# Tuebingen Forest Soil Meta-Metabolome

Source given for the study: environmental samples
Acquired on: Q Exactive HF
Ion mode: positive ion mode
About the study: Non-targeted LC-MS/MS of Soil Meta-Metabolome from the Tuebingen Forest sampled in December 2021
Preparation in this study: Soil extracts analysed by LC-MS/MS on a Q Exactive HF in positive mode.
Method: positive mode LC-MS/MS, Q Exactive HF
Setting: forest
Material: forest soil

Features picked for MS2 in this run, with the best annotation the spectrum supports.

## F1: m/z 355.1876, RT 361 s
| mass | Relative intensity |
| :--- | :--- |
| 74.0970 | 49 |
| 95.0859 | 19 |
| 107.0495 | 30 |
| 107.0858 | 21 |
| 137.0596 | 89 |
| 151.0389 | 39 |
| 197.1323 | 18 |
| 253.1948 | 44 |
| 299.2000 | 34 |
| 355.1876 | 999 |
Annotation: Likely formula C20H28O4 ([M+Na]+, ion C20H28NaO4+). Estimated probability 0.93.
Assigned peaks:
- m/z 95.0859 C7H11+
- m/z 107.0495 C7H7O+
- m/z 107.0858 C8H11+
- m/z 137.0596 C8H9O2+
- m/z 151.0389 C8H7O3+
- m/z 197.1323 C15H17+
- m/z 253.1948 C19H25+
- m/z 355.1876 C20H28NaO4+ precursor

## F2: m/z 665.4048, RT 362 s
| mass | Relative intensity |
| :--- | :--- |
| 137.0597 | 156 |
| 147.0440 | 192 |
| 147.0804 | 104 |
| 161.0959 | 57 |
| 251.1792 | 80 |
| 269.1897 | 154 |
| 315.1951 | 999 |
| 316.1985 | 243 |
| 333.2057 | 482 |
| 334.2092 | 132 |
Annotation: Ion formula C40H57O8+; adduct and structure open. Likely class: Prenol lipids. Estimated probability 0.99.
Assigned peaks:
- m/z 137.0597 C8H9O2+
- m/z 147.0440 C9H7O2+
- m/z 161.0959 C11H13O+
- m/z 251.1792 C19H23+
- m/z 269.1897 C19H25O+
- m/z 315.1951 C20H27O3+
- m/z 333.2057 C20H29O4+

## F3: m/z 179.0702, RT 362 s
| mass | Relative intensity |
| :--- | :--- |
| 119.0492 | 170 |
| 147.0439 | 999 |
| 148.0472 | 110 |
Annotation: Ion formula C10H11O3+; adduct and structure open. Likely class: Cinnamic acids and derivatives. Estimated probability 1.00.
Assigned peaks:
- m/z 119.0492 C8H7O+
- m/z 147.0439 C9H7O2+

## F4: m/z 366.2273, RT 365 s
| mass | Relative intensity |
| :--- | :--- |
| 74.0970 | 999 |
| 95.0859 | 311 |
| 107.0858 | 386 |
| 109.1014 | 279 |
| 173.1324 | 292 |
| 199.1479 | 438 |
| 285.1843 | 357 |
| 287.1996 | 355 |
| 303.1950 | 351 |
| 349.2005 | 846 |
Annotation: Ion formula C20H32NO5+; adduct and structure open. Estimated probability 1.00.
Assigned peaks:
- m/z 95.0859 C7H11+
- m/z 107.0858 C8H11+
- m/z 109.1014 C8H13+
- m/z 199.1479 C15H19+
- m/z 285.1843 C19H25O2+
- m/z 303.1950 C19H27O3+
- m/z 349.2005 C20H29O5+

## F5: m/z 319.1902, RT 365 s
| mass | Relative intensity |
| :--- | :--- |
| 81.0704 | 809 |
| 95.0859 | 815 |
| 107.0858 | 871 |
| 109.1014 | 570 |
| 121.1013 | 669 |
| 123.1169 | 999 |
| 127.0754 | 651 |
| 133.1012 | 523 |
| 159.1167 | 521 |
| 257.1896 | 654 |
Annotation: Ion formula C19H27O4+; adduct and structure open. Estimated probability 0.99.
Assigned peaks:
- m/z 81.0704 C6H9+
- m/z 95.0859 C7H11+
- m/z 107.0858 C8H11+
- m/z 109.1014 C8H13+
- m/z 123.1169 C9H15+
- m/z 127.0754 C7H11O2+
- m/z 257.1896 C18H25O+

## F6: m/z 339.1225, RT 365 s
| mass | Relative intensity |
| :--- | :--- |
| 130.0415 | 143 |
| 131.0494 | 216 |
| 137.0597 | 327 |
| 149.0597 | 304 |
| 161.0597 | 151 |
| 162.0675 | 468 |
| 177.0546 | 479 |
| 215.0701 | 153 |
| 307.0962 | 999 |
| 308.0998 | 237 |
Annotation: Ion formula C20H19O5+; adduct and structure open. Estimated probability 1.00.
Assigned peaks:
- m/z 130.0415 C9H6O+•
- m/z 131.0494 C9H7O+
- m/z 137.0597 C8H9O2+
- m/z 149.0597 C9H9O2+
- m/z 161.0597 C10H9O2+
- m/z 162.0675 C10H10O2+•
- m/z 177.0546 C10H9O3+
- m/z 215.0701 C13H11O3+
- m/z 307.0962 C19H15O4+

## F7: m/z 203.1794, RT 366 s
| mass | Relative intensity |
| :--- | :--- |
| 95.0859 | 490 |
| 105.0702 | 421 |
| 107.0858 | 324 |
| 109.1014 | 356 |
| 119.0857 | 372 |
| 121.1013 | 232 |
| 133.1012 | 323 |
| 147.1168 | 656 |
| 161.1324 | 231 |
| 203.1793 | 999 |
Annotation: Ion formula C15H23+; adduct and structure open. Estimated probability 1.00.
Assigned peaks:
- m/z 95.0859 C7H11+
- m/z 105.0702 C8H9+
- m/z 107.0858 C8H11+
- m/z 109.1014 C8H13+
- m/z 119.0857 C9H11+
- m/z 161.1324 C12H17+
- m/z 203.1793 C15H23+ precursor

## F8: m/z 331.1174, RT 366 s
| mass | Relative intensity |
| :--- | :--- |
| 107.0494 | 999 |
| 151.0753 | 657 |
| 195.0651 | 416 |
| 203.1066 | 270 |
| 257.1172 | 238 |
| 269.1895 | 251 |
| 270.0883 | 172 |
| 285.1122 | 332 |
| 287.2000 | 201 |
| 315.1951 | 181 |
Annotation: Likely formula C18H18O6 ([M+H]+, ion C18H19O6+). Estimated probability 0.98.
Assigned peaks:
- m/z 107.0494 C7H7O+
- m/z 151.0753 C9H11O2+
- m/z 195.0651 C10H11O4+
- m/z 203.1066 C13H15O2+
- m/z 257.1172 C16H17O3+
- m/z 270.0883 C16H14O4+•
- m/z 285.1122 C17H17O4+

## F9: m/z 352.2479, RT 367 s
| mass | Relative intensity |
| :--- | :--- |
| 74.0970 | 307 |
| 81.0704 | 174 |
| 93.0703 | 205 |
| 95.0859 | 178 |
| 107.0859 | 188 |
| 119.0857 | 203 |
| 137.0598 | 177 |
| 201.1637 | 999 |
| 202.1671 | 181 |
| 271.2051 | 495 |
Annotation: Ion formula C20H34NO4+; adduct and structure open. Estimated probability 1.00.
Assigned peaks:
- m/z 81.0704 C6H9+
- m/z 93.0703 C7H9+
- m/z 95.0859 C7H11+
- m/z 107.0859 C8H11+
- m/z 119.0857 C9H11+
- m/z 137.0598 C8H9O2+
- m/z 201.1637 C15H21+
- m/z 271.2051 C19H27O+

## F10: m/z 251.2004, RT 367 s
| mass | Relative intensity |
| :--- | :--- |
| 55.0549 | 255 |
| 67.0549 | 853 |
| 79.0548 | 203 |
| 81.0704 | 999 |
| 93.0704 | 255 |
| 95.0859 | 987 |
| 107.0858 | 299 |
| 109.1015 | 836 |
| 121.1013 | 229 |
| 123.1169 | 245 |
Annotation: Ion formula C16H27O2+; adduct and structure open. Likely class: Fatty Acyls. Estimated probability 1.00.
Assigned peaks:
- m/z 55.0549 C4H7+
- m/z 67.0549 C5H7+
- m/z 79.0548 C6H7+
- m/z 81.0704 C6H9+
- m/z 93.0704 C7H9+
- m/z 95.0859 C7H11+
- m/z 107.0858 C8H11+
- m/z 109.1015 C8H13+
- m/z 123.1169 C9H15+

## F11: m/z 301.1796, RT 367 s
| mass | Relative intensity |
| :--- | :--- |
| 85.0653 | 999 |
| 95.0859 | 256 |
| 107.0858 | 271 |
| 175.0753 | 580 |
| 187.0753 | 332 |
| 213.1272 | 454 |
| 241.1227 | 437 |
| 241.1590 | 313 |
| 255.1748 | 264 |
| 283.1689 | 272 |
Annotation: Ion formula C19H25O3+; adduct and structure open. Estimated probability 0.99.
Assigned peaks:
- m/z 85.0653 C5H9O+
- m/z 95.0859 C7H11+
- m/z 107.0858 C8H11+
- m/z 175.0753 C11H11O2+
- m/z 187.0753 C12H11O2+
- m/z 213.1272 C15H17O+
- m/z 241.1227 C16H17O2+
- m/z 241.1590 C17H21O+
- m/z 255.1748 C18H23O+
- m/z 283.1689 C19H23O2+

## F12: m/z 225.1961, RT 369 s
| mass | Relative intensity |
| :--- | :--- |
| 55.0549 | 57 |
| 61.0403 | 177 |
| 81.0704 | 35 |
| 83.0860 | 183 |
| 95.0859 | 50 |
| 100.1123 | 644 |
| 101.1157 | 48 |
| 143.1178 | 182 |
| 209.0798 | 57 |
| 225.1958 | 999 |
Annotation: Dicyclohexylurea, O=C(NC1CCCCC1)NC1CCCCC1; C13H24N2O, [M+H]+. No standard was run. Likely class: Organic carbonic acids and derivatives. Estimated probability 0.94.
Assigned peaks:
- m/z 55.0549 C4H7+
- m/z 81.0704 C6H9+
- m/z 83.0860 C6H11+ (*C1CCCCC1)
- m/z 95.0859 C7H11+
- m/z 100.1123 C6H14N+ (*NC1CCCCC1)
- m/z 143.1178 C7H15N2O+ (*NC(=O)NC1CCCCC1)
- m/z 225.1958 C13H25N2O+ precursor
Possible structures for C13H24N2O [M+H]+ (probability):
- Dicyclohexylurea, O=C(NC1CCCCC1)NC1CCCCC1 (0.94)
- none of these (0.06)

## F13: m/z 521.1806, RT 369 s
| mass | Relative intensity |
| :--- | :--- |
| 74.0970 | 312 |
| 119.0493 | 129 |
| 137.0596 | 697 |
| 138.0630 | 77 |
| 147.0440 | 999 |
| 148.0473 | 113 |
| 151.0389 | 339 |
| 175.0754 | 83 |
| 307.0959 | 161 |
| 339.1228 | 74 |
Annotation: Likely formula C29H28O9 ([M+H]+, ion C29H29O9+). Estimated probability 0.95.
Assigned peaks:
- m/z 119.0493 C8H7O+
- m/z 137.0596 C8H9O2+
- m/z 147.0440 C9H7O2+
- m/z 151.0389 C8H7O3+
- m/z 175.0754 C11H11O2+
- m/z 307.0959 C19H15O4+
- m/z 339.1228 C20H19O5+

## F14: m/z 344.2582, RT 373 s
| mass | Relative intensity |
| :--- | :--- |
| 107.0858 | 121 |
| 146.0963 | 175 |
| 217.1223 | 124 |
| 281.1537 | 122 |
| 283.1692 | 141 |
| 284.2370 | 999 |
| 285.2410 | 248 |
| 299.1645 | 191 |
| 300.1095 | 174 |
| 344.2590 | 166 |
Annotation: Ion formula C22H34NO2+; adduct and structure open. Estimated probability 0.92.
Assigned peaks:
- m/z 107.0858 C8H11+
- m/z 146.0963 C10H12N+
- m/z 217.1223 C14H17O2+
- m/z 284.2370 C20H30N+
- m/z 344.2590 C22H34NO2+ precursor
Possible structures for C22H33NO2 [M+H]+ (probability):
- Veatchine, C=C1C2CCC3C(CCC4C5(C)CCCC43C3OCCN3C5)(C2)C1O (0.14)
- N-Methylgitingensine, CNC1CCC2(C)C(=CCC3C2CCC24C(=O)OC(C)C2CCC34)C1 (0.09)
- CC(=O)OC1CCC2C3CCC4(C)C(C#N)CCC4C3CCC2(C)C1 (0.04)
- none of these (0.73)

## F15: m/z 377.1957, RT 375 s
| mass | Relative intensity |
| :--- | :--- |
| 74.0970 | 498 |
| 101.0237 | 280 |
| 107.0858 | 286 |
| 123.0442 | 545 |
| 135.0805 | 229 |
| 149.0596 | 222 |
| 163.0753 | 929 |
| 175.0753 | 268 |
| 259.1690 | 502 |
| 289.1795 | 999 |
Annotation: Likely formula C21H28O6 ([M+H]+, ion C21H29O6+). Estimated probability 1.00.
Assigned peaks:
- m/z 101.0237 C4H5O3+
- m/z 107.0858 C8H11+
- m/z 123.0442 C7H7O2+
- m/z 135.0805 C9H11O+
- m/z 149.0596 C9H9O2+
- m/z 163.0753 C10H11O2+
- m/z 175.0753 C11H11O2+
- m/z 259.1690 C17H23O2+
- m/z 289.1795 C18H25O3+
Possible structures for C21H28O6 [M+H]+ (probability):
- CC1(COC(=O)CCC(=O)O)CCCC2(C)C3CCC(=O)C=C3C(=O)CC12 (0.21)
- none of these (0.79)

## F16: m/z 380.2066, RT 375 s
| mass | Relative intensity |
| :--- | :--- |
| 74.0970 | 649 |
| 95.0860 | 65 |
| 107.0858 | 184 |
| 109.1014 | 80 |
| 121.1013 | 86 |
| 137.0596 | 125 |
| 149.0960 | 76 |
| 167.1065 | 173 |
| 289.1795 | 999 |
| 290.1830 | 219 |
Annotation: Ion formula C20H30NO6+; adduct and structure open. Estimated probability 1.00.
Assigned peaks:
- m/z 95.0860 C7H11+
- m/z 107.0858 C8H11+
- m/z 109.1014 C8H13+
- m/z 137.0596 C8H9O2+
- m/z 167.1065 C10H15O2+
- m/z 289.1795 C18H25O3+

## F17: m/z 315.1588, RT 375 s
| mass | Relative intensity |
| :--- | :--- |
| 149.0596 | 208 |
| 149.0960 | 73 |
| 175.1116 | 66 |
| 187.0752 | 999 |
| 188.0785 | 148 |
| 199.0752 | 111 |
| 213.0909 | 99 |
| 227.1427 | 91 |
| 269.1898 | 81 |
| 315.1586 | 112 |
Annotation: Ion formula probably C19H23O4+. Estimated probability 0.81.
Assigned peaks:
- m/z 149.0596 C9H9O2+
- m/z 175.1116 C12H15O+
- m/z 187.0752 C12H11O2+
- m/z 199.0752 C13H11O2+
- m/z 213.0909 C14H13O2+
- m/z 227.1427 C16H19O+
- m/z 315.1586 C19H23O4+ precursor

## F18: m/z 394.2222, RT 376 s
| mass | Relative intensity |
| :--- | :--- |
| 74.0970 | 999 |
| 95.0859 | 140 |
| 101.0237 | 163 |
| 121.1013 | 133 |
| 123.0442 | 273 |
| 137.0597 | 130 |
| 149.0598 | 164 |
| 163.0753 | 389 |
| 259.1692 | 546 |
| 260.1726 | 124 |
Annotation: Ion formula C21H32NO6+; adduct and structure open. Estimated probability 1.00.
Assigned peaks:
- m/z 95.0859 C7H11+
- m/z 101.0237 C4H5O3+
- m/z 123.0442 C7H7O2+
- m/z 137.0597 C8H9O2+
- m/z 149.0598 C9H9O2+
- m/z 163.0753 C10H11O2+
- m/z 259.1692 C17H23O2+

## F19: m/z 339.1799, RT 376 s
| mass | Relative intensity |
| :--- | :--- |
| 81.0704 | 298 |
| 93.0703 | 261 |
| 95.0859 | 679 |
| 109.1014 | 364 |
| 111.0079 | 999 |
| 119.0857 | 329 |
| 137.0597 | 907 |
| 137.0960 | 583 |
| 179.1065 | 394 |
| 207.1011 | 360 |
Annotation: Likely formula C18H26O6 ([M+H]+, ion C18H27O6+). Estimated probability 0.91.
Assigned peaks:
- m/z 81.0704 C6H9+
- m/z 93.0703 C7H9+
- m/z 95.0859 C7H11+
- m/z 109.1014 C8H13+
- m/z 111.0079 C5H3O3+
- m/z 119.0857 C9H11+
- m/z 137.0597 C8H9O2+
- m/z 137.0960 C9H13O+
- m/z 179.1065 C11H15O2+
- m/z 207.1011 C12H15O3+
Possible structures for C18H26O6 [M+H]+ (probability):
- pinolidoxin, CC=CC=CC(=O)OC1CCC=CC(O)C(O)C(CCC)OC1=O (0.07)
- CC=C(C)C(O)C(C)C=CC(O)CC(O)Cc1cc(O)cc(=O)o1 (0.05)
- none of these (0.88)

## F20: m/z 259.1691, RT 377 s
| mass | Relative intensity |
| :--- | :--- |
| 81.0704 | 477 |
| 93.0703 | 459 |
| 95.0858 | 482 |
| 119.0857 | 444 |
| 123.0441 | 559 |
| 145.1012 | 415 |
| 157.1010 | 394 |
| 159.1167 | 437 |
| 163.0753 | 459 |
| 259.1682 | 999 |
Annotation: Ion formula C17H23O2+; adduct and structure open. Estimated probability 0.99. Possibly an in-source product of F15.
Assigned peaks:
- m/z 81.0704 C6H9+
- m/z 93.0703 C7H9+
- m/z 95.0858 C7H11+
- m/z 119.0857 C9H11+
- m/z 123.0441 C7H7O2+
- m/z 163.0753 C10H11O2+
- m/z 259.1682 C17H23O2+ precursor

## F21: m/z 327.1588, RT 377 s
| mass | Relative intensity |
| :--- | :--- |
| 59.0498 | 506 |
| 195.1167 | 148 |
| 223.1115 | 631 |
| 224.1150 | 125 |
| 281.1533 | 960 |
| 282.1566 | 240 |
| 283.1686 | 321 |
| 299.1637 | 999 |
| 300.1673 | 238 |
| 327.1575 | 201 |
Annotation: Ion formula C20H23O4+; adduct and structure open. Estimated probability 1.00.
Assigned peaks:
- m/z 59.0498 C3H7O+
- m/z 195.1167 C15H15+
- m/z 223.1115 C16H15O+
- m/z 281.1533 C19H21O2+
- m/z 283.1686 C19H23O2+
- m/z 299.1637 C19H23O3+
- m/z 327.1575 C20H23O4+ precursor
Possible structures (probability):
- CC12CCCC3(C)C1=C(OC2=O)C(=O)c1cc(C(C)(C)O)ccc13 as [M+H]+ (0.32)
- Cc1c2c3c(cc(=O)c1C)CCC14C(=O)OC(CC1C)C(C2)C34O as [M+H]+ (0.06)
- CC1(C(=O)O)CCCC2(C)C1=C(O)C(=O)c1cc(C(C)(C)O)ccc12 as [M+H-H2O]+ (0.05)
- Cc1cc(=O)c(C)c2c3c1CC1C4CC(C)C(CC2)(C(=O)O4)C31O as [M+H]+ (0.05)
- none of these (0.52)

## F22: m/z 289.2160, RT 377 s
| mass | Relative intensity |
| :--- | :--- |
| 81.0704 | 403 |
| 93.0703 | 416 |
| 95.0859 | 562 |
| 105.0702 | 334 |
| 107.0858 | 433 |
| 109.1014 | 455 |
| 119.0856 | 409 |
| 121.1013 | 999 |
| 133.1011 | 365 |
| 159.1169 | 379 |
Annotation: Ion formula C19H29O2+; adduct and structure open. Estimated probability 1.00.
Assigned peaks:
- m/z 81.0704 C6H9+
- m/z 93.0703 C7H9+
- m/z 95.0859 C7H11+
- m/z 105.0702 C8H9+
- m/z 107.0858 C8H11+
- m/z 109.1014 C8H13+
- m/z 119.0856 C9H11+

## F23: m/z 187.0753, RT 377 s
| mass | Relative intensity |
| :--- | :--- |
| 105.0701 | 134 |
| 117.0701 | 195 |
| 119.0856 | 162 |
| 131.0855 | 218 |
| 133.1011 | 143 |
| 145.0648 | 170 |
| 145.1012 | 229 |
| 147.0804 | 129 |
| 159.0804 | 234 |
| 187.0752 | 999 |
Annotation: Ion formula C12H11O2+; adduct and structure open. Estimated probability 1.00. Co-elutes with F17, which gives this ion as a fragment: possibly formed in the source.
Assigned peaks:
- m/z 105.0701 C8H9+
- m/z 117.0701 C9H9+
- m/z 145.0648 C10H9O+
- m/z 159.0804 C11H11O+
- m/z 187.0752 C12H11O2+ precursor

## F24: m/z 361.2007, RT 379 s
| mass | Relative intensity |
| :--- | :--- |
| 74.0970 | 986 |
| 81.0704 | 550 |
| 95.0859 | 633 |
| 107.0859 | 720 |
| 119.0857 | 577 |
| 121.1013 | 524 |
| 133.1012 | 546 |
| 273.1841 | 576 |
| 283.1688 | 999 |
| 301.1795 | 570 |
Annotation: Ion formula C21H29O5+; adduct and structure open. Estimated probability 0.99.
Assigned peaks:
- m/z 81.0704 C6H9+
- m/z 95.0859 C7H11+
- m/z 107.0859 C8H11+
- m/z 119.0857 C9H11+
- m/z 283.1688 C19H23O2+
- m/z 301.1795 C19H25O3+

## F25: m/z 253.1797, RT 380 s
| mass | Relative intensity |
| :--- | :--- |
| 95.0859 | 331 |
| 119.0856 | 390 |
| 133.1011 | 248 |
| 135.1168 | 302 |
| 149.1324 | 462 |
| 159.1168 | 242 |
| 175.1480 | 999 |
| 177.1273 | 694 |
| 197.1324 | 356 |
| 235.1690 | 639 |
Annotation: Likely formula C15H24O3 ([M+H]+, ion C15H25O3+). Estimated probability 0.97.
Assigned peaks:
- m/z 95.0859 C7H11+
- m/z 119.0856 C9H11+
- m/z 149.1324 C11H17+
- m/z 175.1480 C13H19+
- m/z 177.1273 C12H17O+
- m/z 235.1690 C15H23O2+

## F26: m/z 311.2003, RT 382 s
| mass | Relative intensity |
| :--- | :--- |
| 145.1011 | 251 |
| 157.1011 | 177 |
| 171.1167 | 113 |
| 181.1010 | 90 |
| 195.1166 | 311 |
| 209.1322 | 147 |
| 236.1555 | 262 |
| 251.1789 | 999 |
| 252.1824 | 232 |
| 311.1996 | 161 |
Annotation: Ion formula C21H27O2+; adduct and structure open. Estimated probability 1.00.
Assigned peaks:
- m/z 181.1010 C14H13+
- m/z 195.1166 C15H15+
- m/z 209.1322 C16H17+
- m/z 236.1555 C18H20+•
- m/z 251.1789 C19H23+
- m/z 311.1996 C21H27O2+ precursor
Possible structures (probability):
- Methyl 7,15-dihydroxydehydroabietate, COC(=O)C1(C)CCCC2(C)c3ccc(C(C)(C)O)cc3C(O)CC12 as [M+H-2H2O]+ (0.14)
- COC(=O)C1(C)CCCC2(C)C1=CC(O)c1cc(C(C)C)ccc12 as [M+H-H2O]+ (0.14)
- none of these (0.72)

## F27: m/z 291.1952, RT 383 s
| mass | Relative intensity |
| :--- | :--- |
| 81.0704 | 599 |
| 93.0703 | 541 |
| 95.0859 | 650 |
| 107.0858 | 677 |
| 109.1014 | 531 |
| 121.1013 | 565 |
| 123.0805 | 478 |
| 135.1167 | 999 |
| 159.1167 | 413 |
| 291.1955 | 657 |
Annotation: Ion formula C18H27O3+; adduct and structure open. Estimated probability 1.00.
Assigned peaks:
- m/z 81.0704 C6H9+
- m/z 93.0703 C7H9+
- m/z 95.0859 C7H11+
- m/z 107.0858 C8H11+
- m/z 109.1014 C8H13+
- m/z 123.0805 C8H11O+
- m/z 291.1955 C18H27O3+ precursor

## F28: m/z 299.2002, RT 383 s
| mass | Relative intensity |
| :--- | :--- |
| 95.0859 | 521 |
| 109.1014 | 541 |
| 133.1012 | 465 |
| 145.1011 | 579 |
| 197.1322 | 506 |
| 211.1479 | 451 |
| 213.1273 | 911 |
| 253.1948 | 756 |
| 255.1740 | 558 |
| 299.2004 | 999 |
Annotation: Ion formula C20H27O2+; adduct and structure open. Estimated probability 1.00.
Assigned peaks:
- m/z 95.0859 C7H11+
- m/z 109.1014 C8H13+
- m/z 197.1322 C15H17+
- m/z 211.1479 C16H19+
- m/z 213.1273 C15H17O+
- m/z 253.1948 C19H25+
- m/z 255.1740 C18H23O+
- m/z 299.2004 C20H27O2+ precursor

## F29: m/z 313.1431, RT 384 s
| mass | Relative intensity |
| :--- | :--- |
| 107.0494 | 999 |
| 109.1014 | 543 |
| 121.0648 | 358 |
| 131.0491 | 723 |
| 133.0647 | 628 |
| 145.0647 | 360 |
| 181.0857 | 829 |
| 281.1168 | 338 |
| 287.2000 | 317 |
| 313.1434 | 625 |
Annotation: Ion formula C19H21O4+; adduct and structure open. Estimated probability 0.99.
Assigned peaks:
- m/z 107.0494 C7H7O+
- m/z 109.1014 C8H13+
- m/z 121.0648 C8H9O+
- m/z 131.0491 C9H7O+
- m/z 133.0647 C9H9O+
- m/z 145.0647 C10H9O+
- m/z 181.0857 C10H13O3+
- m/z 281.1168 C18H17O3+
- m/z 313.1434 C19H21O4+ precursor

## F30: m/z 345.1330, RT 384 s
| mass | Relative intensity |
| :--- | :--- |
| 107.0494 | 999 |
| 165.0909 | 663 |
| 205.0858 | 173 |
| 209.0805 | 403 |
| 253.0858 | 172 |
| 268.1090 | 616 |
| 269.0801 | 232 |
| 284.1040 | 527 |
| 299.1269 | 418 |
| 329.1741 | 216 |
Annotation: Likely formula C19H20O6 ([M+H]+, ion C19H21O6+). Estimated probability 0.96.
Assigned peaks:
- m/z 107.0494 C7H7O+
- m/z 165.0909 C10H13O2+
- m/z 205.0858 C12H13O3+
- m/z 209.0805 C11H13O4+
- m/z 253.0858 C16H13O3+
- m/z 268.1090 C17H16O3+•
- m/z 269.0801 C16H13O4+
- m/z 284.1040 C17H16O4+•

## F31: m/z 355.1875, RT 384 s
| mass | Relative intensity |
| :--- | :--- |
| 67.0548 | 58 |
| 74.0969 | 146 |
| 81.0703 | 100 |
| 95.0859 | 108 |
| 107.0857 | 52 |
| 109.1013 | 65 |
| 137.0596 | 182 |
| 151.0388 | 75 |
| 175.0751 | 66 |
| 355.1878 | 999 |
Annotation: Likely formula C20H28O4 ([M+Na]+, ion C20H28NaO4+). Estimated probability 0.95.
Assigned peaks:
- m/z 67.0548 C5H7+
- m/z 81.0703 C6H9+
- m/z 95.0859 C7H11+
- m/z 107.0857 C8H11+
- m/z 109.1013 C8H13+
- m/z 137.0596 C8H9O2+
- m/z 151.0388 C8H7O3+
- m/z 175.0751 C11H11O2+
- m/z 355.1878 C20H28NaO4+ precursor

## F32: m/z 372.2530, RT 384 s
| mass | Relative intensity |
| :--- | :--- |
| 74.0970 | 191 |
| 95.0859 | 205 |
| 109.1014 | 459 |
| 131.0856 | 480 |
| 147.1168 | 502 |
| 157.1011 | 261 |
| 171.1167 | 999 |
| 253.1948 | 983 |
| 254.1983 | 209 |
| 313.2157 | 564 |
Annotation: Likely formula C23H33NO3 ([M+H]+, ion C23H34NO3+). Estimated probability 0.85.
Assigned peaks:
- m/z 74.0970 C4H12N+
- m/z 95.0859 C7H11+
- m/z 109.1014 C8H13+
- m/z 253.1948 C19H25+
- m/z 313.2157 C21H29O2+

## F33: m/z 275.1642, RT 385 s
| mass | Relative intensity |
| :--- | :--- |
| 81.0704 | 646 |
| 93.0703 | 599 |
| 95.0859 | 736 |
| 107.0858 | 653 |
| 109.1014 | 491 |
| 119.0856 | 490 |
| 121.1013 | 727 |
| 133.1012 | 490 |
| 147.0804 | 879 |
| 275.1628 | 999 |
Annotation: Level 3: related to the [M+H]+ ion of 7-ethenyl-1,4a,7-trimethyl-6-oxo-2,3,4,8,8a,9,10,10a-octahydrophenanthrene-1-carboxylic acid, C=CC1(C)CC2CCC3C(C)(C(=O)O)CCCC3(C)C2=CC1=O, with -C3H6 (-42.0470 Da). 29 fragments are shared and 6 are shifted. So [M+H]+ of C17H22O3. The scaffold is a hypothesis.
Assigned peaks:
- m/z 81.0704 C6H9+
- m/z 93.0703 C7H9+
- m/z 95.0859 C7H11+
- m/z 107.0858 C8H11+
- m/z 109.1014 C8H13+
- m/z 119.0856 C9H11+
- m/z 275.1628 C17H23O3+ precursor

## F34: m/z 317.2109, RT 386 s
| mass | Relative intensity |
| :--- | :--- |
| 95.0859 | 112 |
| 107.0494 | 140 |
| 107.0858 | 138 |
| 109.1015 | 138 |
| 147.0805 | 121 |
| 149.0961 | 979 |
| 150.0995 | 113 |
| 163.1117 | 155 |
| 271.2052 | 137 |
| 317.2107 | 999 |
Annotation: Ion formula C20H29O3+; adduct and structure open. Estimated probability 1.00.
Assigned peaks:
- m/z 95.0859 C7H11+
- m/z 107.0494 C7H7O+
- m/z 107.0858 C8H11+
- m/z 109.1015 C8H13+
- m/z 163.1117 C11H15O+
- m/z 271.2052 C19H27O+
- m/z 317.2107 C20H29O3+ precursor

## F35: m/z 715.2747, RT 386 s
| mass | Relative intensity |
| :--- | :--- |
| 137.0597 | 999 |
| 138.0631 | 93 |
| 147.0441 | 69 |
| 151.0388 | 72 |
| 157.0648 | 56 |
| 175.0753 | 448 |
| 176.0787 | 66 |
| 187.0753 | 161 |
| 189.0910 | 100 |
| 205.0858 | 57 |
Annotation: Ion formula C40H43O12+; adduct and structure open. Estimated probability 0.94.
Assigned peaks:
- m/z 137.0597 C8H9O2+
- m/z 147.0441 C9H7O2+
- m/z 151.0388 C8H7O3+
- m/z 157.0648 C11H9O+
- m/z 175.0753 C11H11O2+
- m/z 187.0753 C12H11O2+
- m/z 189.0910 C12H13O2+
- m/z 205.0858 C12H13O3+

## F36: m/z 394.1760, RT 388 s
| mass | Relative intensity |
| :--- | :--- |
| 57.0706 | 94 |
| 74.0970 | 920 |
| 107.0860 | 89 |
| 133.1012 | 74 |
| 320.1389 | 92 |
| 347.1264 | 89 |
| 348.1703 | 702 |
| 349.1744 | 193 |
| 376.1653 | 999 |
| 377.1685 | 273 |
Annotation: Likely formula C22H23N3O4 ([M+H]+, ion C22H24N3O4+). Estimated probability 0.96.
Assigned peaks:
- m/z 57.0706 C4H9+
- m/z 74.0970 C4H12N+
- m/z 107.0860 C8H11+
- m/z 320.1389 C19H18N3O2+
- m/z 348.1703 C21H22N3O2+
- m/z 376.1653 C22H22N3O3+

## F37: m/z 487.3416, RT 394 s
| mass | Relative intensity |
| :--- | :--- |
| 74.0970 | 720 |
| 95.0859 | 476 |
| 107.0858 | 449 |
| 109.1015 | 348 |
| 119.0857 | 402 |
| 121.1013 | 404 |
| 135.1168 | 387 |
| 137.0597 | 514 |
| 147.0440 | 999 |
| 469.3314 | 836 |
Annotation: Likely formula C30H46O5 ([M+H]+, ion C30H47O5+). Estimated probability 0.98.
Assigned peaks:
- m/z 95.0859 C7H11+
- m/z 107.0858 C8H11+
- m/z 109.1015 C8H13+
- m/z 119.0857 C9H11+
- m/z 137.0597 C8H9O2+
- m/z 147.0440 C9H7O2+
- m/z 469.3314 C30H45O4+

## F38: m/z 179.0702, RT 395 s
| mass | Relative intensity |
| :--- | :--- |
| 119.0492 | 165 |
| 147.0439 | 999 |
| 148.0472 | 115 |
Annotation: Ion formula C10H11O3+; adduct and structure open. Likely class: Cinnamic acids and derivatives. Estimated probability 1.00.
Assigned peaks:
- m/z 119.0492 C8H7O+
- m/z 147.0439 C9H7O2+
